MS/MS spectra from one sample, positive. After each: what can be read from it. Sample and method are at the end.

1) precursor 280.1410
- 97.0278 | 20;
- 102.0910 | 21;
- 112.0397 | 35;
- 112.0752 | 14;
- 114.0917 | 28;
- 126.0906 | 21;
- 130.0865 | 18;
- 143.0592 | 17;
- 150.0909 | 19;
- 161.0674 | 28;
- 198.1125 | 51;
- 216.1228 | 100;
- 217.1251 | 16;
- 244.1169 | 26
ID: Likely formula C11H21NO7 ([M+H]+, ion C11H22NO7+). Estimated probability 0.92. RT = 5.4 min.
Peak assignments: m/z 97.0278 C5H5O2+; m/z 102.0910 C5H12NO+; m/z 112.0397 C5H6NO2+; m/z 112.0752 C6H10NO+; m/z 114.0917 C6H12NO+; m/z 126.0906 C7H12NO+; m/z 130.0865 C6H12NO2+; m/z 150.0909 C9H12NO+; m/z 198.1125 C10H16NO3+; m/z 216.1228 C10H18NO4+; m/z 244.1169 C11H18NO5+
Ranked candidates for C11H21NO7 [M+H]+: CC(C)C(NCC(=O)C(O)C(O)C(O)CO)C(=O)O (0.22); N-(1-Deoxy-1-fructosyl)valine, CC(C)C(NCC1(O)OC(CO)C(O)C1O)C(=O)O (0.20); N-(1-deoxy-fructopyranos-1-yl)-valine betaine, CC(C)C(NCC1(O)OCC(O)C(O)C1O)C(=O)O (0.19); CC(C)C(NC(C=O)C(O)C(O)C(O)CO)C(=O)O (0.08); something else (0.31)

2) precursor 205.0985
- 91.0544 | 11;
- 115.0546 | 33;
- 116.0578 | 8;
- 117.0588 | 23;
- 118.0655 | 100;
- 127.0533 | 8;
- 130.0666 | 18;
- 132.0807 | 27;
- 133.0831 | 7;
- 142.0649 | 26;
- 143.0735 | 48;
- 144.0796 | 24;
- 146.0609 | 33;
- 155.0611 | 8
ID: Putatively Tryptophan (C11H12N2O2, [M+H]+): [nH]1cc(CC(N)C(=O)O)c2ccccc12. RT = 14.5 min.
Peak assignments: m/z 91.0544 C7H7+; m/z 115.0546 C9H7+; m/z 118.0655 C8H8N+ (*c1c[nH]c2ccccc12); m/z 127.0533 C10H7+; m/z 132.0807 C9H10N+ (*Cc1c[nH]c2ccccc12); m/z 142.0649 C10H8N+; m/z 143.0735 C10H9N+•; m/z 146.0609 C9H8NO+; m/z 155.0611 C10H7N2+

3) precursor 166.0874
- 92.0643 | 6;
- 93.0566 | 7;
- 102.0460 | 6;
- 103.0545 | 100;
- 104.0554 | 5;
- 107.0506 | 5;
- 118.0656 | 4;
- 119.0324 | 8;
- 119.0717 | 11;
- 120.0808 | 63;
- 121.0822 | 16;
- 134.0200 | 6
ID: Likely formula C9H11NO2 ([M+H]+, ion C9H12NO2+). Estimated probability 0.95. RT = 6.3 min.
Peak assignments: m/z 103.0545 C8H7+; m/z 118.0656 C8H8N+; m/z 120.0808 C8H10N+
Ranked candidates for C9H11NO2 [M+H]+: Phenylalanine, NC(Cc1ccccc1)C(=O)O (0.49); something else (0.51)

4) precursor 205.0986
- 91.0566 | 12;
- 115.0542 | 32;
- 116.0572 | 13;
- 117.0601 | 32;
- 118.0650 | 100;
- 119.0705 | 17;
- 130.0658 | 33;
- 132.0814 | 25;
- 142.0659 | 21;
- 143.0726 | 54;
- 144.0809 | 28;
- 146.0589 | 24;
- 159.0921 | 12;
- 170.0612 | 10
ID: [M+H]+, C11H12N2O2, NC(Cc1c[nH]c2ccccc12)C(=O)O, Tryptophan [level 2]. RT = 13.8 min.
Peak assignments: m/z 115.0542 C9H7+; m/z 118.0650 C8H8N+ (*c1c[nH]c2ccccc12); m/z 130.0658 C9H8N+ indolylmethyl (quinolinium); m/z 132.0814 C9H10N+ (*Cc1c[nH]c2ccccc12); m/z 142.0659 C10H8N+; m/z 143.0726 C10H9N+•; m/z 144.0809 C10H10N+; m/z 159.0921 C10H11N2+ tryptophan immonium

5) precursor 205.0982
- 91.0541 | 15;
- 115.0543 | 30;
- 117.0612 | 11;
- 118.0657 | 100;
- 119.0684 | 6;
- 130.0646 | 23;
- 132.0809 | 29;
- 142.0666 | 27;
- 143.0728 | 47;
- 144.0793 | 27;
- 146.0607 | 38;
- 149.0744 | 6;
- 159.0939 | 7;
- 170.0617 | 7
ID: Putatively Tryptophan (C11H12N2O2, [M+H]+): NC(Cc1c[nH]c2ccccc12)C(=O)O Isomers are not excluded. Compound class: Organoheterocyclic compounds / Indoles and derivatives. RT = 13.9 min.
Peak assignments: m/z 91.0541 C7H7+; m/z 115.0543 C9H7+; m/z 118.0657 C8H8N+ (*c1c[nH]c2ccccc12); m/z 130.0646 C9H8N+ indolylmethyl (quinolinium); m/z 132.0809 C9H10N+ (*Cc1c[nH]c2ccccc12); m/z 143.0728 C10H9N+•; m/z 146.0607 C9H8NO+

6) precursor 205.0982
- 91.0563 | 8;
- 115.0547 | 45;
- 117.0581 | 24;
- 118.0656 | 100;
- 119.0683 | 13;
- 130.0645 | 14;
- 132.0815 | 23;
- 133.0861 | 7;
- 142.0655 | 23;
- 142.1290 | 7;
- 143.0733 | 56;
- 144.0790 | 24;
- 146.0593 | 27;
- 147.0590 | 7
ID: Level 2: Tryptophan | C11H12N2O2 | [M+H]+ | NC(Cc1c[nH]c2ccccc12)C(=O)O. RT = 13.9 min.
Peak assignments: m/z 115.0547 C9H7+; m/z 117.0581 C8H7N+•; m/z 118.0656 C8H8N+ (*c1c[nH]c2ccccc12); m/z 130.0645 C9H8N+ indolylmethyl (quinolinium); m/z 132.0815 C9H10N+ (*Cc1c[nH]c2ccccc12); m/z 142.0655 C10H8N+; m/z 143.0733 C10H9N+•; m/z 146.0593 C9H8NO+

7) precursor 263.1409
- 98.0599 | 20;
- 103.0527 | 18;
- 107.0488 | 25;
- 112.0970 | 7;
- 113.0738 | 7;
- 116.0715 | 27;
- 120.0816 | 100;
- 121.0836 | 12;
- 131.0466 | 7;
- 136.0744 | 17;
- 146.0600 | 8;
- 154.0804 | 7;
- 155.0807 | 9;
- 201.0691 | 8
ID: Likely formula C14H18N2O3 ([M+H]+, ion C14H19N2O3+). Class: Carboxylic acids and derivatives. Estimated probability 0.96. RT = 16.7 min.
Peak assignments: m/z 98.0599 C5H8NO+; m/z 107.0488 C7H7O+; m/z 116.0715 C5H10NO2+; m/z 120.0816 C8H10N+; m/z 146.0600 C9H8NO+; m/z 155.0807 C7H11N2O2+

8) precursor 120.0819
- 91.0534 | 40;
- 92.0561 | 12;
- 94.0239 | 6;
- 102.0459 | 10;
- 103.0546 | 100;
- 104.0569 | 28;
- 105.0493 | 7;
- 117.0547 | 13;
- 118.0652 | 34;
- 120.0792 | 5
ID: Composition C8H10N+; not identified further. Estimated probability 1.00. RT = 14.2 min.
Peak assignments: m/z 91.0534 C7H7+; m/z 102.0459 C8H6+•; m/z 103.0546 C8H7+

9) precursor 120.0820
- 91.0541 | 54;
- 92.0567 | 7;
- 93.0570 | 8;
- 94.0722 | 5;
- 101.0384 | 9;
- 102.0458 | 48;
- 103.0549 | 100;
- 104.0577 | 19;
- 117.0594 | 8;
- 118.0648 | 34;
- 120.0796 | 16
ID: Composition C8H10N+; not identified further. Estimated probability 1.00. RT = 14.3 min.
Peak assignments: m/z 91.0541 C7H7+; m/z 102.0458 C8H6+•; m/z 103.0549 C8H7+; m/z 120.0796 C8H10N+ (precursor)

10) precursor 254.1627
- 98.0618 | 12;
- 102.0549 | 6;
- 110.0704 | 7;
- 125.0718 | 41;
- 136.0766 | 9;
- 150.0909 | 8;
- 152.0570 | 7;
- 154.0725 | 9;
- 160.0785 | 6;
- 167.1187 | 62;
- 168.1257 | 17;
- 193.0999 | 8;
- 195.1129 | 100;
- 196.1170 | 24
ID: Likely formula C11H19N5O2 ([M+H]+, ion C11H20N5O2+). Class: Carboxylic acids and derivatives. Estimated probability 0.95. RT = 13.7 min.
Peak assignments: m/z 102.0549 C4H8NO2+; m/z 110.0704 C5H8N3+; m/z 125.0718 C6H9N2O+; m/z 136.0766 C8H10NO+; m/z 150.0909 C9H12NO+; m/z 152.0570 C5H6N5O+; m/z 154.0725 C5H8N5O+; m/z 167.1187 C9H15N2O+; m/z 195.1129 C10H15N2O2+
Ranked candidates for C11H19N5O2 [M+H]+: Verpacamide A, NC(N)=NCCCC1NC(=O)C2CCCN2C1=O (0.54); something else (0.46)

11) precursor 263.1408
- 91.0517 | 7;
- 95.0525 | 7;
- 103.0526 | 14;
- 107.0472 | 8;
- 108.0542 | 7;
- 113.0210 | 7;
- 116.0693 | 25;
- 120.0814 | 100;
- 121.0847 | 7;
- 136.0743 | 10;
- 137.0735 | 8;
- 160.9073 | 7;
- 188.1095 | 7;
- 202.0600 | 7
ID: Likely formula C14H18N2O3 ([M+H]+, ion C14H19N2O3+). Class: Carboxylic acids and derivatives. Estimated probability 0.92. RT = 16.6 min.
Peak assignments: m/z 120.0814 C8H10N+

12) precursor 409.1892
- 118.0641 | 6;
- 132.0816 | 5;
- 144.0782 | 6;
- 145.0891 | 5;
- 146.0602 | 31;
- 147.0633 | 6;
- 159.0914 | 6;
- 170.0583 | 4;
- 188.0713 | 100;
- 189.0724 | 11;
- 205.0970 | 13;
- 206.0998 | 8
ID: Composition C22H25N4O4+; not identified further. Class: Indoles and derivatives. Estimated probability 0.99. RT = 15.7 min.
Peak assignments: m/z 132.0816 C9H10N+; m/z 146.0602 C9H8NO+; m/z 159.0914 C10H11N2+; m/z 188.0713 C11H10NO2+; m/z 205.0970 C11H13N2O2+
Ranked candidates for C11H12N2O2 [2M+H]+: Tryptophan, NC(Cc1c[nH]c2ccccc12)C(=O)O (0.30); something else (0.70)

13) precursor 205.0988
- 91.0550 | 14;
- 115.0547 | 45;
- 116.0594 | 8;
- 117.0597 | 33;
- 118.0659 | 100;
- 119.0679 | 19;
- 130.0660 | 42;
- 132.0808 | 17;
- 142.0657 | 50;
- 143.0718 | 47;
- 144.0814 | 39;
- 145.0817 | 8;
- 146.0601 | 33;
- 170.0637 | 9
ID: Tryptophan, C11H12N2O2, [M+H]+, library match (level 2). SMILES NC(Cc1c[nH]c2ccccc12)C(=O)O. RT = 14.7 min.
Peak assignments: m/z 91.0550 C7H7+; m/z 115.0547 C9H7+; m/z 118.0659 C8H8N+ (*c1c[nH]c2ccccc12); m/z 130.0660 C9H8N+ indolylmethyl (quinolinium); m/z 132.0808 C9H10N+ (*Cc1c[nH]c2ccccc12); m/z 142.0657 C10H8N+; m/z 144.0814 C10H10N+; m/z 146.0601 C9H8NO+

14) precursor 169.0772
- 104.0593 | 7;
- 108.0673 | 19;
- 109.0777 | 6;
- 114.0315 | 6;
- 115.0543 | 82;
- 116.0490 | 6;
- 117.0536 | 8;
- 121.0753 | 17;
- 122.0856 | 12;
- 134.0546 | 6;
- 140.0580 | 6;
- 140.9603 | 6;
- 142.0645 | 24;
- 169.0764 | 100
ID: Likely formula C11H8N2 ([M+H]+, ion C11H9N2+). Estimated probability 0.96. RT = 16.7 min.
Peak assignments: m/z 115.0543 C9H7+; m/z 116.0490 C8H6N+; m/z 142.0645 C10H8N+; m/z 169.0764 C11H9N2+ (precursor)
Ranked candidates for C11H8N2 [M+H]+: Norharman, c1ccc2c(c1)[nH]c1cnccc12 (0.34); Carboline, c1ccc2c(c1)[nH]c1ncccc12 (0.09); something else (0.57)

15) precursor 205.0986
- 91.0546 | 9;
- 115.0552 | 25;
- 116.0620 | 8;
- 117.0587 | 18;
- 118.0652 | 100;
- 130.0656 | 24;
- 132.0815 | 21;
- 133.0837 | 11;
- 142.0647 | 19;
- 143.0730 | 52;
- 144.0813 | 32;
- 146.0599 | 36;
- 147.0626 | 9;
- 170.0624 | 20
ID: Putatively Tryptophan (C11H12N2O2, [M+H]+): NC(Cc1c[nH]c2ccccc12)C(=O)O. RT = 14.2 min.
Peak assignments: m/z 91.0546 C7H7+; m/z 115.0552 C9H7+; m/z 118.0652 C8H8N+ (*c1c[nH]c2ccccc12); m/z 130.0656 C9H8N+ indolylmethyl (quinolinium); m/z 132.0815 C9H10N+ (*Cc1c[nH]c2ccccc12); m/z 142.0647 C10H8N+; m/z 143.0730 C10H9N+•; m/z 144.0813 C10H10N+; m/z 146.0599 C9H8NO+

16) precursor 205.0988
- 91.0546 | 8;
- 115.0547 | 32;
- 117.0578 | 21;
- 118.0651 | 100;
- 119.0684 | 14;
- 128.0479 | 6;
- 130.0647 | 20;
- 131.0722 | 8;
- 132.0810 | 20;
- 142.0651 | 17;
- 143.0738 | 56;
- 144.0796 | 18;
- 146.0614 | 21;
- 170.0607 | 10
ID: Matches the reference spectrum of Tryptophan. Formula C11H12N2O2, ion [M+H]+, structure NC(Cc1c[nH]c2ccccc12)C(=O)O. Class: Organoheterocyclic compounds > Indoles and derivatives. RT = 14.7 min.
Peak assignments: m/z 91.0546 C7H7+; m/z 115.0547 C9H7+; m/z 117.0578 C8H7N+•; m/z 118.0651 C8H8N+ (*c1c[nH]c2ccccc12); m/z 130.0647 C9H8N+ indolylmethyl (quinolinium); m/z 132.0810 C9H10N+ (*Cc1c[nH]c2ccccc12); m/z 142.0651 C10H8N+; m/z 143.0738 C10H9N+•; m/z 170.0607 C11H8NO+

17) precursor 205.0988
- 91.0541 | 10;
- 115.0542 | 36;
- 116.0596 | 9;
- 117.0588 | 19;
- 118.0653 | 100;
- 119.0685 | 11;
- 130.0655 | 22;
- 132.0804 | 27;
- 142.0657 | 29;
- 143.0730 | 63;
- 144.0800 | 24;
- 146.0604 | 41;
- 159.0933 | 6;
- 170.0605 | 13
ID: [M+H]+ of Tryptophan (C11H12N2O2); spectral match. NC(Cc1c[nH]c2ccccc12)C(=O)O. (Organoheterocyclic compounds / Indoles and derivatives). RT = 15.6 min.
Peak assignments: m/z 91.0541 C7H7+; m/z 115.0542 C9H7+; m/z 118.0653 C8H8N+ (*c1c[nH]c2ccccc12); m/z 130.0655 C9H8N+ indolylmethyl (quinolinium); m/z 132.0804 C9H10N+ (*Cc1c[nH]c2ccccc12); m/z 142.0657 C10H8N+; m/z 143.0730 C10H9N+•; m/z 144.0800 C10H10N+; m/z 146.0604 C9H8NO+; m/z 170.0605 C11H8NO+

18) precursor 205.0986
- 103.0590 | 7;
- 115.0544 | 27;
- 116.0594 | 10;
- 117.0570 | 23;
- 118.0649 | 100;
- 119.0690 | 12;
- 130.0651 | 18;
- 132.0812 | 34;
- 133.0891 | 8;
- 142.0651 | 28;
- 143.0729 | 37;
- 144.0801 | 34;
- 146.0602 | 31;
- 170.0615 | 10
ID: [M+H]+, C11H12N2O2, NC(Cc1c[nH]c2ccccc12)C(=O)O, Tryptophan [level 2] Isomers are not excluded. Class: Organoheterocyclic compounds > Indoles and derivatives. RT = 14.1 min.
Peak assignments: m/z 115.0544 C9H7+; m/z 117.0570 C8H7N+•; m/z 118.0649 C8H8N+ (*c1c[nH]c2ccccc12); m/z 130.0651 C9H8N+ indolylmethyl (quinolinium); m/z 132.0812 C9H10N+ (*Cc1c[nH]c2ccccc12); m/z 142.0651 C10H8N+; m/z 143.0729 C10H9N+•; m/z 144.0801 C10H10N+; m/z 146.0602 C9H8NO+

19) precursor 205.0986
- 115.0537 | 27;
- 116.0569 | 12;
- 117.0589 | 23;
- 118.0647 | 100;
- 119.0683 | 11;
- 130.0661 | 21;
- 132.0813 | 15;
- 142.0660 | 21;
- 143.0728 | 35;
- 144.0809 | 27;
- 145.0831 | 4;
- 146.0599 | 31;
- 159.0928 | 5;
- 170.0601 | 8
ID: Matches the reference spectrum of Tryptophan. Formula C11H12N2O2, ion [M+H]+, structure NC(Cc1c[nH]c2ccccc12)C(=O)O. RT = 15.5 min.
Peak assignments: m/z 115.0537 C9H7+; m/z 118.0647 C8H8N+ (*c1c[nH]c2ccccc12); m/z 130.0661 C9H8N+ indolylmethyl (quinolinium); m/z 132.0813 C9H10N+ (*Cc1c[nH]c2ccccc12); m/z 142.0660 C10H8N+; m/z 143.0728 C10H9N+•; m/z 144.0809 C10H10N+; m/z 146.0599 C9H8NO+; m/z 170.0601 C11H8NO+

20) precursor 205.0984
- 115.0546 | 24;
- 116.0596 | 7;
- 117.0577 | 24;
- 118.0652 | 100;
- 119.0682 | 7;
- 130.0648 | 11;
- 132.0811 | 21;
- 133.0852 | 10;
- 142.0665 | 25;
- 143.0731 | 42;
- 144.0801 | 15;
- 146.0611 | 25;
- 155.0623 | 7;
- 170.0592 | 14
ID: C11H12N2O2, seen as [M+H]+. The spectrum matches Tryptophan, NC(Cc1c[nH]c2ccccc12)C(=O)O (MSI level 2). RT = 14.2 min.
Peak assignments: m/z 115.0546 C9H7+; m/z 117.0577 C8H7N+•; m/z 118.0652 C8H8N+ (*c1c[nH]c2ccccc12); m/z 130.0648 C9H8N+ indolylmethyl (quinolinium); m/z 132.0811 C9H10N+ (*Cc1c[nH]c2ccccc12); m/z 143.0731 C10H9N+•; m/z 144.0801 C10H10N+; m/z 146.0611 C9H8NO+; m/z 170.0592 C11H8NO+

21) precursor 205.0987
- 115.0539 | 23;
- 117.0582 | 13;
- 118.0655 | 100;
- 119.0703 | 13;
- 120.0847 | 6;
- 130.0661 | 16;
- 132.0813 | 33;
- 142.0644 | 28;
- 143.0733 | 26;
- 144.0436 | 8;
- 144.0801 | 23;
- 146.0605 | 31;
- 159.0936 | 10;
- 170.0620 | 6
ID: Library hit: Tryptophan; C11H12N2O2; [M+H]+; NC(Cc1c[nH]c2ccccc12)C(=O)O. RT = 13.7 min.
Peak assignments: m/z 115.0539 C9H7+; m/z 117.0582 C8H7N+•; m/z 118.0655 C8H8N+ (*c1c[nH]c2ccccc12); m/z 130.0661 C9H8N+ indolylmethyl (quinolinium); m/z 132.0813 C9H10N+ (*Cc1c[nH]c2ccccc12); m/z 142.0644 C10H8N+; m/z 143.0733 C10H9N+•; m/z 144.0801 C10H10N+; m/z 146.0605 C9H8NO+

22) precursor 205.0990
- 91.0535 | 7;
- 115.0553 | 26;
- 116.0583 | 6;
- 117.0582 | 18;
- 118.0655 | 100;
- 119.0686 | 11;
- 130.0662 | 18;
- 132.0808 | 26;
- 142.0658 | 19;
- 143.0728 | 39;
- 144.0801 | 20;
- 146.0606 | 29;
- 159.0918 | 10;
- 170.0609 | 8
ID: [M+H]+, C11H12N2O2, c12ccccc1c(CC(N)C(=O)O)c[nH]2, Tryptophan [level 2]. RT = 14.5 min.
Peak assignments: m/z 91.0535 C7H7+; m/z 117.0582 C8H7N+•; m/z 118.0655 C8H8N+ (*c1c[nH]c2ccccc12); m/z 130.0662 C9H8N+ indolylmethyl (quinolinium); m/z 132.0808 C9H10N+ (*Cc1c[nH]c2ccccc12); m/z 142.0658 C10H8N+; m/z 143.0728 C10H9N+•; m/z 144.0801 C10H10N+; m/z 146.0606 C9H8NO+; m/z 159.0918 C10H11N2+ tryptophan immonium; m/z 170.0609 C11H8NO+

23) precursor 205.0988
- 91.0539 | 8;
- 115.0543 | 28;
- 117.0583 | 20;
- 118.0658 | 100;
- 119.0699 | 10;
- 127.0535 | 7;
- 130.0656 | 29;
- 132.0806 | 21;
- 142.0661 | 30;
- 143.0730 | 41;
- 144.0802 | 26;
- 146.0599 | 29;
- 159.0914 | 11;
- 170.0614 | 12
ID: [M+H]+, C11H12N2O2, c12ccccc1c(CC(N)C(=O)O)c[nH]2, Tryptophan [level 2]. Compound class: Organoheterocyclic compounds > Indoles and derivatives. RT = 14.6 min.
Peak assignments: m/z 91.0539 C7H7+; m/z 115.0543 C9H7+; m/z 117.0583 C8H7N+•; m/z 118.0658 C8H8N+ (*c1c[nH]c2ccccc12); m/z 127.0535 C10H7+; m/z 130.0656 C9H8N+ indolylmethyl (quinolinium); m/z 132.0806 C9H10N+ (*Cc1c[nH]c2ccccc12); m/z 142.0661 C10H8N+; m/z 143.0730 C10H9N+•; m/z 144.0802 C10H10N+; m/z 146.0599 C9H8NO+; m/z 159.0914 C10H11N2+ tryptophan immonium

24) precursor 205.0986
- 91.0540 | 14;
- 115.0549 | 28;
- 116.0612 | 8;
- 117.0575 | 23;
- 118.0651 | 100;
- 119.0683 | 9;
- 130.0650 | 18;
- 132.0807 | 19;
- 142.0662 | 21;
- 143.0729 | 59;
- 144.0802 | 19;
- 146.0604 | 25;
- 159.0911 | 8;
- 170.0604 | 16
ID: [M+H]+, C11H12N2O2, NC(Cc1c[nH]c2ccccc12)C(=O)O, Tryptophan [level 2] A positional isomer or stereoisomer could give the same spectrum. RT = 14.2 min.
Peak assignments: m/z 91.0540 C7H7+; m/z 115.0549 C9H7+; m/z 117.0575 C8H7N+•; m/z 118.0651 C8H8N+ (*c1c[nH]c2ccccc12); m/z 130.0650 C9H8N+ indolylmethyl (quinolinium); m/z 132.0807 C9H10N+ (*Cc1c[nH]c2ccccc12); m/z 142.0662 C10H8N+; m/z 143.0729 C10H9N+•; m/z 144.0802 C10H10N+; m/z 146.0604 C9H8NO+; m/z 159.0911 C10H11N2+ tryptophan immonium; m/z 170.0604 C11H8NO+

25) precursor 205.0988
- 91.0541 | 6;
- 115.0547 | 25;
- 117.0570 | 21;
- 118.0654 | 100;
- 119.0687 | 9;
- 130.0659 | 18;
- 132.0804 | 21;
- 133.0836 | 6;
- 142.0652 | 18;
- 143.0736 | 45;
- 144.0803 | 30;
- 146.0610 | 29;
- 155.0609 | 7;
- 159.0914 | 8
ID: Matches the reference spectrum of Tryptophan. Formula C11H12N2O2, ion [M+H]+, structure O=C(O)C(N)Cc1c[nH]c2ccccc12. RT = 14.3 min.
Peak assignments: m/z 91.0541 C7H7+; m/z 115.0547 C9H7+; m/z 117.0570 C8H7N+•; m/z 118.0654 C8H8N+ (*c1c[nH]c2ccccc12); m/z 130.0659 C9H8N+ indolylmethyl (quinolinium); m/z 132.0804 C9H10N+ (*Cc1c[nH]c2ccccc12); m/z 142.0652 C10H8N+; m/z 143.0736 C10H9N+•; m/z 144.0803 C10H10N+; m/z 146.0610 C9H8NO+; m/z 155.0609 C10H7N2+; m/z 159.0914 C10H11N2+ tryptophan immonium

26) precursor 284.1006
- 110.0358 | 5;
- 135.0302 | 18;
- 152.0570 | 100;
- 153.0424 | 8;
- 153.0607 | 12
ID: Likely formula C10H13N5O5 ([M+H]+, ion C10H14N5O5+). Class: Purine nucleosides. Estimated probability 0.96. RT = 13.8 min.
Peak assignments: m/z 110.0358 C4H4N3O+; m/z 135.0302 C5H3N4O+; m/z 152.0570 C5H6N5O+
Ranked candidates for C10H13N5O5 [M+H]+: Guanosine, Nc1nc2c(ncn2C2OC(CO)C(O)C2O)c(=O)[nH]1 (0.25); something else (0.75)

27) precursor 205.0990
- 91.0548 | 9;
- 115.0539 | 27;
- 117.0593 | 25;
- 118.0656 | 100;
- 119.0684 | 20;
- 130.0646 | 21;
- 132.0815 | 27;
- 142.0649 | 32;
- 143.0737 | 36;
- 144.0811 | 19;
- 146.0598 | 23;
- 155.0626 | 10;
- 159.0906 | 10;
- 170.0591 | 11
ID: Tryptophan, C11H12N2O2, [M+H]+, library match (level 2). SMILES NC(Cc1c[nH]c2ccccc12)C(=O)O. RT = 14.4 min.
Peak assignments: m/z 91.0548 C7H7+; m/z 115.0539 C9H7+; m/z 118.0656 C8H8N+ (*c1c[nH]c2ccccc12); m/z 130.0646 C9H8N+ indolylmethyl (quinolinium); m/z 132.0815 C9H10N+ (*Cc1c[nH]c2ccccc12); m/z 142.0649 C10H8N+; m/z 143.0737 C10H9N+•; m/z 144.0811 C10H10N+; m/z 146.0598 C9H8NO+

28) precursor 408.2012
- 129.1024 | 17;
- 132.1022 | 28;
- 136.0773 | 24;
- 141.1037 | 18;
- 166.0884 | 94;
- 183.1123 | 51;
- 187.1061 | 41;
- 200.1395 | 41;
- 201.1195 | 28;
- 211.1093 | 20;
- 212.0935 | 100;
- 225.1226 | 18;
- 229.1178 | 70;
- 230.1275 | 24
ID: Composition C16H30N3O9+; not identified further. Estimated probability 0.93. RT = 15.4 min.
Peak assignments: m/z 129.1024 C6H13N2O+; m/z 132.1022 C6H14NO2+; m/z 183.1123 C9H15N2O2+; m/z 200.1395 C9H18N3O2+; m/z 212.0935 C13H12N2O+•; m/z 225.1226 C11H17N2O3+; m/z 229.1178 C10H17N2O4+

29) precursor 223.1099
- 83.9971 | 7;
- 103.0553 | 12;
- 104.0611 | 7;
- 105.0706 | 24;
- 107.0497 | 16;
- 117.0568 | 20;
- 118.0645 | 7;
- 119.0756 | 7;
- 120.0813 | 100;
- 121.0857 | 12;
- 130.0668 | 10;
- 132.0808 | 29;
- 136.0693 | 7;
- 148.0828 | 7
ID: Likely formula C11H14N2O3 ([M+H]+, ion C11H15N2O3+). Class: Carboxylic acids and derivatives. Estimated probability 0.90. RT = 15.2 min.
Peak assignments: m/z 105.0706 C8H9+; m/z 107.0497 C7H7O+; m/z 117.0568 C8H7N+•; m/z 118.0645 C8H8N+; m/z 120.0813 C8H10N+; m/z 132.0808 C9H10N+
Ranked candidates for C11H14N2O3 [M+H]+: Glycyl-phenylalanine, NCC(=O)NC(Cc1ccccc1)C(=O)O (0.11); something else (0.89)

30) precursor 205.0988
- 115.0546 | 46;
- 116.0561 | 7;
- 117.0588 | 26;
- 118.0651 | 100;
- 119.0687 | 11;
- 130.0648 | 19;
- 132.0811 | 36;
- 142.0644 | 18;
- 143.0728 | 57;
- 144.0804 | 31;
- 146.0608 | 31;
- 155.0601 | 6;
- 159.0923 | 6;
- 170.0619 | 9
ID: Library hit: Tryptophan; C11H12N2O2; [M+H]+; NC(Cc1c[nH]c2ccccc12)C(=O)O. (Indoles and derivatives). RT = 15.6 min.
Peak assignments: m/z 115.0546 C9H7+; m/z 118.0651 C8H8N+ (*c1c[nH]c2ccccc12); m/z 130.0648 C9H8N+ indolylmethyl (quinolinium); m/z 132.0811 C9H10N+ (*Cc1c[nH]c2ccccc12); m/z 142.0644 C10H8N+; m/z 143.0728 C10H9N+•; m/z 144.0804 C10H10N+; m/z 146.0608 C9H8NO+; m/z 155.0601 C10H7N2+; m/z 159.0923 C10H11N2+ tryptophan immonium

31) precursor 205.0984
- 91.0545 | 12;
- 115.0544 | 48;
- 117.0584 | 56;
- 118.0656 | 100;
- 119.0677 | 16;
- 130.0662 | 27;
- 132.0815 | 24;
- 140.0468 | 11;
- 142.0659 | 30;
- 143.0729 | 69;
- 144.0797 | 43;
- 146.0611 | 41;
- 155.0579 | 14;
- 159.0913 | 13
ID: Tryptophan, C11H12N2O2, [M+H]+, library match (level 2). SMILES NC(Cc1c[nH]c2ccccc12)C(=O)O. Class: Indoles and derivatives. RT = 13.8 min.
Peak assignments: m/z 91.0545 C7H7+; m/z 115.0544 C9H7+; m/z 118.0656 C8H8N+ (*c1c[nH]c2ccccc12); m/z 130.0662 C9H8N+ indolylmethyl (quinolinium); m/z 132.0815 C9H10N+ (*Cc1c[nH]c2ccccc12); m/z 142.0659 C10H8N+; m/z 143.0729 C10H9N+•; m/z 146.0611 C9H8NO+; m/z 159.0913 C10H11N2+ tryptophan immonium

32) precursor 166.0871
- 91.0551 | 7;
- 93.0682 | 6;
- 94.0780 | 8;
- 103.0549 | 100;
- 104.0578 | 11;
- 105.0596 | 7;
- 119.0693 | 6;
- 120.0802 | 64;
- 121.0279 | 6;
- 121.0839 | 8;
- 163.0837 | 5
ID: Likely formula C9H11NO2 ([M+H]+, ion C9H12NO2+). Estimated probability 0.97. RT = 13.2 min.
Peak assignments: m/z 91.0551 C7H7+; m/z 103.0549 C8H7+; m/z 120.0802 C8H10N+; m/z 121.0279 C7H5O2+
Ranked candidates for C9H11NO2 [M+H]+: Phenylalanine, NC(Cc1ccccc1)C(=O)O (0.33); something else (0.67)

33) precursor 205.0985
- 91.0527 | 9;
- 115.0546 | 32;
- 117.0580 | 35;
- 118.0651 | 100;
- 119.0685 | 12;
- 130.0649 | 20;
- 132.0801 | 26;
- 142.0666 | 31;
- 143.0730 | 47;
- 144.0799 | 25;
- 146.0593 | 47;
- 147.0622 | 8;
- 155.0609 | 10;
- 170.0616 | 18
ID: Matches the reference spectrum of Tryptophan. Formula C11H12N2O2, ion [M+H]+, structure NC(Cc1c[nH]c2ccccc12)C(=O)O. RT = 14.0 min.
Peak assignments: m/z 115.0546 C9H7+; m/z 117.0580 C8H7N+•; m/z 118.0651 C8H8N+ (*c1c[nH]c2ccccc12); m/z 130.0649 C9H8N+ indolylmethyl (quinolinium); m/z 132.0801 C9H10N+ (*Cc1c[nH]c2ccccc12); m/z 143.0730 C10H9N+•; m/z 144.0799 C10H10N+; m/z 146.0593 C9H8NO+; m/z 155.0609 C10H7N2+

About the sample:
Sample origin: Pseudomonas aeruginosa
Instrument: maXis
Preparation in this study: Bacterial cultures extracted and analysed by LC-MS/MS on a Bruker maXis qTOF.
Sample: strain: PAO1 phzF2 transposon mutant; genotype: phzF2 transposon insertion mutant
Dataset: Paeruginosa PAO1 - PhzF2 metabolomics
